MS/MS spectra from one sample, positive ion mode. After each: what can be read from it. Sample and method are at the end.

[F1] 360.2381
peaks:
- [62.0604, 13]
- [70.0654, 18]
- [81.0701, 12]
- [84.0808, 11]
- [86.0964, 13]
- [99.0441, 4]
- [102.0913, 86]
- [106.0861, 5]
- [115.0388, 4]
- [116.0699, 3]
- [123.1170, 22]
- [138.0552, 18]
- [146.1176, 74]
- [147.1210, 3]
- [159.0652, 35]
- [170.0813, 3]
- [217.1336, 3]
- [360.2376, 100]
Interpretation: Assigned ions: 159.0652 C7H11O4+, 146.1176 C7H16NO2+, 123.1170 C9H15+, 102.0913 C5H12NO+. C18H34NO6+; most likely C18H33NO6 as [M+H]+. No structure assigned. Eluted at 2.5 min.
Structure candidates for C18H33NO6 [M+H]+, most likely first: COC(=O)CCC(=O)OC1CC(C)(C)N(OCC(C)(C)O)C(C)(C)C1 (0.04); CC(C)(O)CON1C(C)(C)CC(OC(=O)CCCC(=O)O)CC1(C)C (0.03); CC1(C)CC(O)CC(C)(C)N1CCOCCOC(=O)CCCC(=O)O (in silico) (0.03); not listed (0.90)

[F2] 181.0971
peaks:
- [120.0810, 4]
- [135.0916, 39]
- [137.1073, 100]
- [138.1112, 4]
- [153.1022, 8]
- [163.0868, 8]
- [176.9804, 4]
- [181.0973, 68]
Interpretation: Assigned ions: 163.0868 C9H11N2O+, 137.1073 C8H13N2+, 135.0916 C8H11N2+. Ion formula C9H13N2O2+; adduct and structure open. May be an in-source fragment. Eluted at 2.5 min.

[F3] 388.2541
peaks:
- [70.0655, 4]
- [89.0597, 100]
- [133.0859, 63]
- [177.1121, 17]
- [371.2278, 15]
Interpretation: Peaks explained: 371.2278 C16H35O9+, 177.1121 C8H17O4+, 133.0859 C6H13O3+, 89.0597 C4H9O2+. C16H34O9, seen as [M+NH4]+; assigned to Octaethylene glycol, OCCOCCOCCOCCOCCOCCOCCOCCO. Likely class: Organooxygen compounds. Eluted at 2.5 min.
Structure candidates for C16H34O9 [M+NH4]+, most likely first: Octaethylene glycol, OCCOCCOCCOCCOCCOCCOCCOCCO (0.90); not listed (0.10)

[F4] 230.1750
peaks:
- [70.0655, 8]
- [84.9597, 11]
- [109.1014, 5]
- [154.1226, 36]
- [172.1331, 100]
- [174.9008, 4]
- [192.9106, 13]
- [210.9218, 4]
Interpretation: Assigned ions: 172.1331 C9H18NO2+, 154.1226 C9H16NO+, 70.0655 C4H8N+. C12H24NO3+; most likely C12H23NO3 as [M+H]+. No structure assigned. Eluted at 2.5 min.

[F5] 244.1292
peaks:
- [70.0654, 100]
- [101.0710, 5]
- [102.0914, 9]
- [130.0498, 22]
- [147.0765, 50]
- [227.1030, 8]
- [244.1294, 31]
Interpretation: Main product ions: 227.1030 C10H15N2O4+, 147.0765 C5H11N2O3+, 130.0498 C5H8NO3+, 102.0914 C5H12NO+, 101.0710 C4H9N2O+, 70.0654 C4H8N+. Ion formula C10H18N3O4+; adduct and structure open. Likely class: Carboxylic acids and derivatives. Eluted at 2.5 min.

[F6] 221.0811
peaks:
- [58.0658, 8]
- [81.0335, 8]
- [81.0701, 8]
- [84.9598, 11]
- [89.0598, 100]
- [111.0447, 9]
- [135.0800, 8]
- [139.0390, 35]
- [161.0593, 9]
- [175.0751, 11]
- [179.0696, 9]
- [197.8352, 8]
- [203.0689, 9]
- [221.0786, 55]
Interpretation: Unknown. Eluted at 2.6 min.

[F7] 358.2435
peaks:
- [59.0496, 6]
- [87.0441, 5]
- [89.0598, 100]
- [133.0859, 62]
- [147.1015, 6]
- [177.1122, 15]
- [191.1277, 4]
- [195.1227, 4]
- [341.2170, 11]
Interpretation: Fragments: 177.1122 C8H17O4+, 133.0859 C6H13O3+, 89.0598 C4H9O2+. C15H36NO8+; most likely C15H32O8 as [M+NH4]+. No structure assigned. Likely class: Organooxygen compounds. Eluted at 2.6 min.
Structure candidates for C15H32O8 [M+NH4]+, most likely first: COCCOCCOCCOCCOCCOCCOCCO (0.30); OCCCOCCOCCOCCOCCOCCOCCO (0.19); CC(O)COCCOCCOCCOCCOCCOCCO (0.17); CC(CO)OCCOCCOCCOCCOCCOCCO (in silico) (0.03); not listed (0.31)

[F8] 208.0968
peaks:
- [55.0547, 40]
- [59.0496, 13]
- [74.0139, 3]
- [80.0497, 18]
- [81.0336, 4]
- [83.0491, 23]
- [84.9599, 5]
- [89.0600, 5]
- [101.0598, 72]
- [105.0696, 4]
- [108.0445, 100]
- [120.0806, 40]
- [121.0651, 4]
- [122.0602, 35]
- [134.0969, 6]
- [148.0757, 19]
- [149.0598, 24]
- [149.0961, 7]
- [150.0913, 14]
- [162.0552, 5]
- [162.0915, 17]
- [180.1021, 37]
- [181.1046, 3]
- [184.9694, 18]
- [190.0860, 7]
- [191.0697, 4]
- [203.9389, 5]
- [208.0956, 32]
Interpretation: Assigned ions: 180.1021 C10H14NO2+, 122.0602 C7H8NO+, 120.0806 C8H10N+, 108.0445 C6H6NO+, 101.0598 C5H9O2+, 55.0547 C4H7+. Ion formula C11H14NO3+; adduct and structure open. Eluted at 2.6 min.
Structure candidates, most likely first: 5-[2-formyl-5-(hydroxymethyl)pyrrol-1-yl]pentanoic acid, O=Cc1ccc(CO)n1CCCCC(=O)O as [M+H-H2O]+ (in silico) (0.06); CC(C)C1C(=O)OCc2ccc(C=O)n21 as [M+H]+ (0.06); CC(CC(=O)O)Cn1c(C=O)ccc1CO as [M+H-H2O]+ (in silico) (0.03); not listed (0.85)

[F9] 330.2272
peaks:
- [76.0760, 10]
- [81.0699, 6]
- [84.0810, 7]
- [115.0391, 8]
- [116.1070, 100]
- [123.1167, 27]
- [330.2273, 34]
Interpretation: Main product ions: 123.1167 C9H15+, 116.1070 C6H14NO+. C17H32NO5+; most likely C17H31NO5 as [M+H]+. No structure assigned. Likely class: Fatty Acyls. Eluted at 2.6 min.
Structure candidates for C17H31NO5 [M+H]+, most likely first: COCCN1C(C)(C)CC(OC(=O)CCCC(=O)O)CC1(C)C (in silico) (0.09); COCCN1C(C)(C)CC(OC(=O)CCC(=O)OC)CC1(C)C (in silico) (0.06); not listed (0.85)

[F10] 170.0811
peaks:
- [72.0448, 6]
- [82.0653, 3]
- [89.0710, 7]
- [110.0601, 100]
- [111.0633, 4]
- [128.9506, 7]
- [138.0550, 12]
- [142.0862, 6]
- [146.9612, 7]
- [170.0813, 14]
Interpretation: Assigned ions: 138.0550 C7H8NO2+, 110.0601 C6H8NO+, 72.0448 C3H6NO+. Ion formula C8H12NO3+; adduct and structure open. Eluted at 2.6 min.

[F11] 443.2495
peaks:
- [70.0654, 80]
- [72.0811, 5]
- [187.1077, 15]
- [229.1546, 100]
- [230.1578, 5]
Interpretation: Main product ions: 229.1546 C11H21N2O3+, 70.0654 C4H8N+. C20H35N4O7+; most likely C20H34N4O7 as [M+H]+. No structure assigned. Eluted at 2.6 min.
Structure candidates for C20H34N4O7 [M+H]+, most likely first: CC(C)CC(NC(=O)C1CCCN1C(=O)C(NC(=O)C(N)CC(=O)O)C(C)C)C(=O)O (in silico) (0.07); CCC(C)C(NC(=O)C1CCCN1C(=O)C(NC(=O)C(N)CC(=O)O)C(C)C)C(=O)O (in silico) (0.04); not listed (0.89)

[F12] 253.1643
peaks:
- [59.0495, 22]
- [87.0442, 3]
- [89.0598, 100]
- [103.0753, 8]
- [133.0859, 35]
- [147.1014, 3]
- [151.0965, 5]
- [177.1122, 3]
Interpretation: C11H25O6+; most likely C11H24O6 as [M+H]+. No structure assigned. Likely class: Organooxygen compounds. Eluted at 2.6 min.
Structure candidates for C11H24O6 [M+H]+, most likely first: CC(CO)OCCOCCOCCOCCO (in silico) (0.11); not listed (0.89)

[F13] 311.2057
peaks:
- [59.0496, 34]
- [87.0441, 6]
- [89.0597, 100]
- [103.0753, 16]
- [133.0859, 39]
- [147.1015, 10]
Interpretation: C14H31O7+; most likely C14H30O7 as [M+H]+. No structure assigned. Likely class: Organooxygen compounds. Eluted at 2.6 min.
Structure candidates for C14H30O7 [M+H]+, most likely first: CC(O)COC(C)COCCOCCOCCOCCO (in silico) (0.08); CC(CO)OCC(C)OCCOCCOCCOCCO (in silico) (0.07); CC(O)COCCOCCOCCOCCOCC(C)O (in silico) (0.03); not listed (0.82)

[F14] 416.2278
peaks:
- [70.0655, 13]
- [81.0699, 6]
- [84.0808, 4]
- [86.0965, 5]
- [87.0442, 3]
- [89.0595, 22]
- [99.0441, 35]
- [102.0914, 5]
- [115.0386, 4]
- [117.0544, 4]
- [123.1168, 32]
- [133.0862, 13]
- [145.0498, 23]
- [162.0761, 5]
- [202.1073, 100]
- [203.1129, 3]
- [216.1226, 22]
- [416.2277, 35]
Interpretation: C20H34NO8+; most likely C20H33NO8 as [M+H]+. No structure assigned. Eluted at 2.7 min.
Structure candidates for C20H33NO8 [M+H]+, most likely first: COC(=O)CCC(=O)OC1CC(C)(C)N(CCOC(=O)CCC(=O)O)C(C)(C)C1 (in silico) (0.21); not listed (0.79)

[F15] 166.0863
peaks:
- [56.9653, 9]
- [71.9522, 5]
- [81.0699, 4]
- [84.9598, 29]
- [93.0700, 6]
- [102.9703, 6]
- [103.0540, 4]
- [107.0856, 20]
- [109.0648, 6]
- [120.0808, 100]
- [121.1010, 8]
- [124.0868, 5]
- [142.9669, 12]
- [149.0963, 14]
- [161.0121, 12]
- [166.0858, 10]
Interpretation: Peaks explained: 120.0808 C8H10N+, 107.0856 C8H11+, 93.0700 C7H9+. Ion formula C9H12NO2+; adduct and structure open. Eluted at 2.7 min.
Structure candidates for C9H8O2 [M+NH4]+, most likely first: Cinnamic acid, O=C(O)C=Cc1ccccc1 (0.26); not listed (0.74)

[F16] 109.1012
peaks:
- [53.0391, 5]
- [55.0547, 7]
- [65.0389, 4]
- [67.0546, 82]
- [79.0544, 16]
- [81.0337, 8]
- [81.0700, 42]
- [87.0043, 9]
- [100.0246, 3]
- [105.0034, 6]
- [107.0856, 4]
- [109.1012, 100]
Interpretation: Assigned ions: 81.0700 C6H9+, 79.0544 C6H7+, 67.0546 C5H7+. Ion formula C8H13+; adduct and structure open. May be an in-source fragment. Eluted at 2.7 min.

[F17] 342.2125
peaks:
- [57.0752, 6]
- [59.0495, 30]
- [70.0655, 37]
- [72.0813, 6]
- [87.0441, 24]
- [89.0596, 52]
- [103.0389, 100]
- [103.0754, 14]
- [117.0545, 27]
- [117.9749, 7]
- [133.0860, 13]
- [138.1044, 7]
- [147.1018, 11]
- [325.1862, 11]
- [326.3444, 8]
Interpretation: Main product ions: 117.0545 C5H9O3+, 103.0389 C4H7O3+, 89.0596 C4H9O2+, 59.0495 C3H7O+. Ion formula C14H32NO8+; adduct and structure open. Eluted at 2.7 min.

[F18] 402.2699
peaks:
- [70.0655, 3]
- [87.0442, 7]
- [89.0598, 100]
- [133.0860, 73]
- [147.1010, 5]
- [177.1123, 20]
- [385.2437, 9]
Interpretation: Assigned ions: 385.2437 C17H37O9+, 177.1123 C8H17O4+, 133.0860 C6H13O3+, 89.0598 C4H9O2+. C17H40NO9+; most likely C17H36O9 as [M+NH4]+. No structure assigned. Likely class: Organooxygen compounds. Eluted at 2.7 min.
Structure candidates for C17H36O9 [M+NH4]+, most likely first: COCCOCCOCCOCCOCCOCCOCCOCCO (0.23); OCCOCCOCCOCCCOCCOCCOCCOCCO (in silico) (0.06); OCCOCCOCCCOCCOCCOCCOCCOCCO (in silico) (0.03); not listed (0.68)

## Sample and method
Species: Homo sapiens
Mass spectrometer: Q Exactive
Study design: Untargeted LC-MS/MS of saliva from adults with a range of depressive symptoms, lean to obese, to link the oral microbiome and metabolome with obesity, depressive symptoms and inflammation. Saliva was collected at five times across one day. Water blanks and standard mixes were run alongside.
This injection: extract: 80% methanol; material: saliva; time: 19:00 h
Project: SEED - Saliva Dataset
